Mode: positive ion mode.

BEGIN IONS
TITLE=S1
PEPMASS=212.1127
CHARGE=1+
195.1124 37
163.0602 43 C6H11O5+ loss of CH7NO
145.0493 55 C6H9O4+ loss of CH9NO2
127.0390 38 C6H7O3+ loss of CH11NO3
126.0913 45
116.0707 39
91.0390 85 C3H7O3+
85.0285 75 C4H5O2+
70.0654 100
61.0288 38 C2H5O2+
END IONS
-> Composition C7H18NO6+; not identified further. Class: Organooxygen compounds. Confidence 1.00. Observed at 0.3 min.

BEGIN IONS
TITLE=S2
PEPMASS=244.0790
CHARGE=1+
244.0791 100 C8H15NNaO6+ precursor
226.0687 15 C8H13NNaO5+ loss of H2O
220.9810 3
204.0178 2
143.0312 2 C4H8NaO4+
116.0706 2 C5H10NO2+
112.0505 14
104.1069 5 C5H14NO+
84.0809 4 C5H10N+
70.0654 3 C4H8N+
END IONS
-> Ion C8H15NNaO6+, likely [M+Na]+ of C8H15NO6; structure open. Confidence 0.97. Observed at 0.3 min.
Ranked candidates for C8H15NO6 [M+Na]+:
- C=C(O)NC1C(O)OC(CO)C(O)C1O 0.09
- N-Acetyl-D-Mannosamine, CC(=O)NC(C=O)C(O)C(O)C(O)CO 0.04
- something else 0.87

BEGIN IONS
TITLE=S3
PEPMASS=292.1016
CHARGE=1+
292.1029 21 C11H18NO8+ precursor
274.0919 63 C11H16NO7+ loss of H2O
197.0445 58 C9H9O5+ loss of C2H9NO3
179.0343 21 C9H7O4+
167.0340 77 C8H7O4+
151.0394 23 C8H7O3+
138.0553 22 C7H8NO2+
121.0283 100 C7H5O2+
84.0809 29 C5H10N+
60.0448 31 C2H6NO+
END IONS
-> Composition C11H18NO8+; not identified further. Confidence 1.00. Observed at 0.3 min.

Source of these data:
Sample origin: Mus musculus
Instrument: Q Exactive
Preparation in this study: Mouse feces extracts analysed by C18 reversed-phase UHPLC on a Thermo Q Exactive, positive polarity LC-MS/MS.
Material: feces
Genotype: Fpr1 knockout
Medium: high-fat diet
Title: SEED - Fpr1
